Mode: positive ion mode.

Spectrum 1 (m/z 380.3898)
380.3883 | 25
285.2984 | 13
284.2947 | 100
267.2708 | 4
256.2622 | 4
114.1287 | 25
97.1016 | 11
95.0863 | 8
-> Ion formula C25H50NO+; adduct and structure open. RT = 623 s.
Fragment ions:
380.3883: precursor
284.2947: C18H38NO+
114.1287: C7H16N+
97.1016: C7H13+
95.0863: C7H11+

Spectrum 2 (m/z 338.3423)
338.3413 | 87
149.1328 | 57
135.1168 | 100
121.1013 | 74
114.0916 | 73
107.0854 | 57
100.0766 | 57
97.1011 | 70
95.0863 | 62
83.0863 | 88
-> FA 22:1 amide, C22H43NO, [M+H]+ (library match). The chain is known only by its carbons and double bonds. Compound class: fatty acid amide. RT = 584 s.
Fragment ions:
338.3413: precursor
149.1328: C11H17+
135.1168: C10H15+
121.1013: C9H13+
114.0916: C6H12NO+
107.0854: C8H11+
100.0766: C5H10NO+
97.1011: C7H13+
95.0863: C7H11+
83.0863: C6H11+

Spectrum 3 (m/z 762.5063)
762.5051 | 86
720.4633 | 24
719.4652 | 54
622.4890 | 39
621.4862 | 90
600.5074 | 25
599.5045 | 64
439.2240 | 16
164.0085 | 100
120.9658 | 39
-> Ion C41H74NNaO8P+, likely [M+Na]+ of C41H74NO8P; structure open. Class: Glycerophospholipids. RT = 658 s.
Fragment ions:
762.5051: precursor
719.4652: C39H69NaO8P+
621.4862: C39H66NaO4+
439.2240: C21H37NaO6P+
164.0085: C2H8NNaO4P+

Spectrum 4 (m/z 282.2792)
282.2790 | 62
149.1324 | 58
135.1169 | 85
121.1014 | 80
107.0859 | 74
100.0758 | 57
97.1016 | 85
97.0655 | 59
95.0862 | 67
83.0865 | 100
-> Ion formula C18H36NO+; adduct and structure open. Class: Fatty Acyls. RT = 508 s.
Fragment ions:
282.2790: precursor
149.1324: C11H17+
135.1169: C10H15+
121.1014: C9H13+
107.0859: C8H11+
100.0758: C5H10NO+
97.1016: C7H13+
97.0655: C6H9O+
95.0862: C7H11+
83.0865: C6H11+

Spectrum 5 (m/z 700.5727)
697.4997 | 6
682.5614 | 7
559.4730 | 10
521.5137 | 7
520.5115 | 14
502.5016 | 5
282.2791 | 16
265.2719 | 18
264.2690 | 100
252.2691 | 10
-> Head-group and chain ions give hexosylceramide: HexCer 18:1;O2/16:0, C40H77NO8, [M+H]+. Double-bond positions are not determined. RT = 627 s.
Fragment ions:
682.5614: C40H76NO7+
520.5115: C34H66NO2+
282.2791: C18H36NO+
264.2690: C18H34N+
252.2691: C17H34N+

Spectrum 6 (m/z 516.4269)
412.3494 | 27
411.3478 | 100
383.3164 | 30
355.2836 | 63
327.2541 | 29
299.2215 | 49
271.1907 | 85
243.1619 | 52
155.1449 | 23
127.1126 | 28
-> Ion formula C29H58NO6+; adduct and structure open. Class: Glycerolipids. RT = 650 s.
Fragment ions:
411.3478: C25H47O4+
383.3164: C23H43O4+
327.2541: C19H35O4+
299.2215: C17H31O4+
271.1907: C15H27O4+
243.1619: C16H21NO+•
127.1126: C8H15O+

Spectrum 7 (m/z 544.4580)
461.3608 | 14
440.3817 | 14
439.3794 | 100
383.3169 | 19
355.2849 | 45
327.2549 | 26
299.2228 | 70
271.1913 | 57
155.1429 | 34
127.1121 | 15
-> Ion C31H62NO6+, likely [M+NH4]+ of C31H58O6; structure open. Class: Glycerolipids. RT = 676 s.
Fragment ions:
439.3794: C27H51O4+
383.3169: C23H43O4+
355.2849: C21H39O4+
327.2549: C19H35O4+
299.2228: C17H31O4+
271.1913: C15H27O4+
155.1429: C10H19O+
127.1121: C8H15O+

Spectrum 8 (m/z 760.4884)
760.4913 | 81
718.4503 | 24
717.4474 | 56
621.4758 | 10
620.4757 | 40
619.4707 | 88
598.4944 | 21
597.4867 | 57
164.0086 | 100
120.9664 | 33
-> Ion formula C41H72NNaO8P+; adduct and structure open. Class: Glycerophospholipids. RT = 608 s.
Fragment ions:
760.4913: precursor
717.4474: C39H67NaO8P+
619.4707: C39H64NaO4+
164.0086: C2H8NNaO4P+

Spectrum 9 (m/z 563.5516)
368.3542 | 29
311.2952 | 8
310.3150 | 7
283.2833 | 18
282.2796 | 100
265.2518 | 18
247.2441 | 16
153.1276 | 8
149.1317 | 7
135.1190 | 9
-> Ion formula C36H71N2O2+; adduct and structure open. Class: Fatty Acyls. RT = 511 s.
Fragment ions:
368.3542: C23H46NO2+
311.2952: C20H39O2+
282.2796: C18H36NO+
153.1276: C10H17O+

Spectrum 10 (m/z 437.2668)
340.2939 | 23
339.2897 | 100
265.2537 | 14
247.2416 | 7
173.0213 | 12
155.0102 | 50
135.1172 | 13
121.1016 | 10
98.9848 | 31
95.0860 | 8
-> LPA 18:1, C21H41O7P, [M+H]+ (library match). Double-bond position and branching are not determined. Belongs to lysophosphatidic acid. RT = 455 s.
Fragment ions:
339.2897: C21H39O3+
265.2537: C18H33O+
173.0213: C3H10O6P+
155.0102: C3H8O5P+
135.1172: C10H15+
121.1016: C9H13+
98.9848: H4O4P+
95.0860: C7H11+

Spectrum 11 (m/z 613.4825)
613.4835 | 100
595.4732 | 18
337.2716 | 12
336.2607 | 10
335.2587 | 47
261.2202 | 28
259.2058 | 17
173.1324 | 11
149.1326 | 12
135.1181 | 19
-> Ion C39H65O5+, likely [M+H]+ of C39H64O5; structure open. Class: Glycerolipids. RT = 577 s.
Fragment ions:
613.4835: precursor
595.4732: C39H63O4+
335.2587: C21H35O3+
259.2058: C18H27O+
173.1324: C13H17+
149.1326: C11H17+
135.1181: C10H15+

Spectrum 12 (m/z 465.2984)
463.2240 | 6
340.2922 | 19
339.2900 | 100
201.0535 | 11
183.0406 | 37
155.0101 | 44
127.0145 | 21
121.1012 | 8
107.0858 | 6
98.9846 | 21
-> Ion C23H46O7P+, likely [M+H]+ of C23H45O7P; structure open. Class: Glycerophospholipids. RT = 482 s.
Structure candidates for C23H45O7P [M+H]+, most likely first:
CCCCCCCCC=CCCCCCCCC(=O)OCC(O)COP(=O)(O)OCC 0.48
CCCCCCCCC=CCCCCCCCC(=O)OCC(O)COP(=O)(OC)OC 0.19
other 0.33
Fragment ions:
339.2900: C21H39O3+
201.0535: C5H14O6P+
155.0101: C3H8O5P+
121.1012: C9H13+
107.0858: C8H11+
98.9846: H4O4P+

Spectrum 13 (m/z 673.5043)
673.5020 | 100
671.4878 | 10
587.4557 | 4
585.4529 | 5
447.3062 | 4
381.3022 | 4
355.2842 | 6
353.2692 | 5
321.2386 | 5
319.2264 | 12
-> Unassigned. RT = 674 s

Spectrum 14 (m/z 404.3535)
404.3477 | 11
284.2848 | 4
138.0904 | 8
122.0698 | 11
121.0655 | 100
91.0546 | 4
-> Ion formula C26H46NO2+; adduct and structure open. Class: Phenols. RT = 553 s.
Fragment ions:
121.0655: C8H9O+

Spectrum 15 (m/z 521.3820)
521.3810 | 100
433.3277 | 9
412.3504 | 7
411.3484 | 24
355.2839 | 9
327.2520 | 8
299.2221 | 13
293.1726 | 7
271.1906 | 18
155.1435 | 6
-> Ion C29H54NaO6+, likely [M+Na]+ of C29H54O6; structure open. Class: Glycerolipids. RT = 649 s.
Fragment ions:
521.3810: precursor
411.3484: C25H47O4+
355.2839: C19H40NaO4+
327.2520: C17H36NaO4+
299.2221: C17H31O4+
293.1726: C15H26NaO4+
271.1906: C15H27O4+
155.1435: C10H19O+

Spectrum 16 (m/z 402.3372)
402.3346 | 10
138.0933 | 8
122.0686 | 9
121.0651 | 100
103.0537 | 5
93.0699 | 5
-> Ion formula C26H44NO2+; adduct and structure open. Class: Phenols. RT = 526 s.
Fragment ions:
402.3346: precursor
121.0651: C8H9O+
103.0537: C8H7+
93.0699: C7H9+

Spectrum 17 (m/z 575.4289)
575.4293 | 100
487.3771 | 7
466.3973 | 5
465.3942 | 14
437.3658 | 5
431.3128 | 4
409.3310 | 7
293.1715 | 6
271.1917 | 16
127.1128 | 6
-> Ion C33H60NaO6+, likely [M+Na]+ of C33H60O6; structure open. Class: Glycerolipids. RT = 679 s.
Fragment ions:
575.4293: precursor
487.3771: C29H52NaO4+
271.1917: C15H27O4+
127.1128: C8H15O+

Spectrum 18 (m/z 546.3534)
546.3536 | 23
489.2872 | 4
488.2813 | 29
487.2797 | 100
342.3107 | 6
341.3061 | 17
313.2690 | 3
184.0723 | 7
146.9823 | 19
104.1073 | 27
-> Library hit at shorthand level: LPC 18:0 | C26H54NO7P | [M+Na]+. Class: lysophosphatidylcholine. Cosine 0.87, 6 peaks. RT = 460 s.
Fragment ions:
546.3536: precursor
487.2797: C23H45NaO7P+
341.3061: C21H41O3+
146.9823: C2H5NaO4P+
104.1073: C5H14NO+

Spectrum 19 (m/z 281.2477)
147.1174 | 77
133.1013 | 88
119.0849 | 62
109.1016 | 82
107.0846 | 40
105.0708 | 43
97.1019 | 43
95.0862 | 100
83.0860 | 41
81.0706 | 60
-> Ion formula C18H33O2+; adduct and structure open. Class: Fatty Acyls. RT = 515 s.
Fragment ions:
147.1174: C11H15+
133.1013: C10H13+
119.0849: C9H11+
109.1016: C8H13+
105.0708: C8H9+
97.1019: C7H13+
95.0862: C7H11+
83.0860: C6H11+
81.0706: C6H9+

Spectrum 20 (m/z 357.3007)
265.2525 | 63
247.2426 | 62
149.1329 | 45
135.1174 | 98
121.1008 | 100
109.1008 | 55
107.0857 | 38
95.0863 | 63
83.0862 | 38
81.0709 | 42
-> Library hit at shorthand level: MG 18:1 | C21H40O4 | [M+H]+. Belongs to monoacylglycerol. RT = 517 s.
Fragment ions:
265.2525: C18H33O+
247.2426: C18H31+
149.1329: C11H17+
135.1174: C10H15+
121.1008: C9H13+
109.1008: C8H13+
107.0857: C8H11+
95.0863: C7H11+
83.0862: C6H11+
81.0709: C6H9+

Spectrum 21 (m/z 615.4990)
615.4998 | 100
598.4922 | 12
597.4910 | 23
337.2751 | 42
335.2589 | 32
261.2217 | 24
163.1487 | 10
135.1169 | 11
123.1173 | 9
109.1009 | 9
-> Tentative composition C39H67O5+. RT = 596 s.
Fragment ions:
615.4998: precursor
597.4910: C39H65O4+
337.2751: C21H37O3+
335.2589: C21H35O3+
261.2217: C18H29O+
163.1487: C12H19+
135.1169: C10H15+
123.1173: C9H15+
109.1009: C8H13+

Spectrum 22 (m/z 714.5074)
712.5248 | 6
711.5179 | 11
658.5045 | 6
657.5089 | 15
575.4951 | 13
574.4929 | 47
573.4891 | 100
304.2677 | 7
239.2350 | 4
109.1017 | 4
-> phosphatidylethanolamine; PE 34:3; C39H72NO8P; [M+H]+. Only the total of carbons and double bonds is known. RT = 668 s.
Fragment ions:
573.4891: C37H65O4+
109.1017: C8H13+

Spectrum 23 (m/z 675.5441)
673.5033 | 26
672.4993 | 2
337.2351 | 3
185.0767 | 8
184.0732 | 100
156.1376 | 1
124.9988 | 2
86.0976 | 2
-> sphingomyelin; SM 32:1;O2; C37H75N2O6P; [M+H]+. Only the total of carbons and double bonds is known. RT = 599 s.
Fragment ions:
184.0732: C5H15NO4P+

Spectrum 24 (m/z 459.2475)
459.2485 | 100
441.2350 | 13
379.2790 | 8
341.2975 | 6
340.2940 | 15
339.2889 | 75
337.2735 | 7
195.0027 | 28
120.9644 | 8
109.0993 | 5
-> Ion C21H41NaO7P+, likely [M+Na]+ of C21H41O7P; structure open. Class: Glycerophospholipids. RT = 455 s.
Fragment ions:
459.2485: precursor
339.2889: C19H40NaO3+
195.0027: C3H9NaO6P+

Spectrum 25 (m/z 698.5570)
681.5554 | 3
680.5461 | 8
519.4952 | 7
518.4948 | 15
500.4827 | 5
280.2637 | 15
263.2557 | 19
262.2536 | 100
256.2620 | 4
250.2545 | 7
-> Ion C40H76NO8+, likely [M+H]+ of C40H75NO8; structure open. Class: Sphingolipids. RT = 610 s.
Fragment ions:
680.5461: C40H74NO7+
518.4948: C34H64NO2+
500.4827: C34H62NO+
280.2637: C18H34NO+
262.2536: C18H32N+
250.2545: C17H32N+

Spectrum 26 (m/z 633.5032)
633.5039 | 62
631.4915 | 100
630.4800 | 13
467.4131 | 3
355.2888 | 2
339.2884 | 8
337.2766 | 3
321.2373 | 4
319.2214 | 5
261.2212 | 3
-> Unknown. RT = 660 s

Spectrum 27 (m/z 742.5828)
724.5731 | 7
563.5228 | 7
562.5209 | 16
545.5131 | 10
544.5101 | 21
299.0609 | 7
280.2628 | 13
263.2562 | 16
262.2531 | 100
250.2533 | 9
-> Ion C42H80NO9+, likely [M+H]+ of C42H79NO9; structure open. Class: Sphingolipids. RT = 630 s.
Fragment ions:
724.5731: C42H78NO8+
562.5209: C36H68NO3+
544.5101: C36H66NO2+
262.2531: C18H32N+
250.2533: C17H32N+

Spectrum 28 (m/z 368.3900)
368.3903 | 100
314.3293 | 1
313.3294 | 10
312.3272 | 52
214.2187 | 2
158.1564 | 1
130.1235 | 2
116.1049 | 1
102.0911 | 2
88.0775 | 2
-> Ion formula C24H50NO+; adduct and structure open. RT = 626 s.
Fragment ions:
368.3903: precursor
312.3272: C20H42NO+

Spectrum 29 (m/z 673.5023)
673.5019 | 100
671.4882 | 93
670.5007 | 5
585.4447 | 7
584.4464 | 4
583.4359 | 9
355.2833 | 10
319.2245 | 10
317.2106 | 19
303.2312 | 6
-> No annotation. RT = 663 s

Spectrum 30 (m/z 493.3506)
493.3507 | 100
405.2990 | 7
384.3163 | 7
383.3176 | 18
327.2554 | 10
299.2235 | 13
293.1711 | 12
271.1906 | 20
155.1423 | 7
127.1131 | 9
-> Ion C27H50NaO6+, likely [M+Na]+ of C27H50O6; structure open. Class: Glycerolipids. RT = 621 s.
Fragment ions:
493.3507: precursor
405.2990: C23H42NaO4+
383.3176: C23H43O4+
299.2235: C17H31O4+
271.1906: C15H27O4+
127.1131: C8H15O+

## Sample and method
Source given for the study: food metagenome
MS platform: maXis
Preparation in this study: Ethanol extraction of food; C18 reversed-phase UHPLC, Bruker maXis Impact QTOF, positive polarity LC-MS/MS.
Extract: ethanol
Material: TWIX_Chocolate_Fudge_Cookie_Bars
Method: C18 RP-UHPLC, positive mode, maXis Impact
Title: GFOP - Food - Plate23 candy complex
Keywords: Global FoodOmics, GFOP, food, candy, complex foods, metabolome
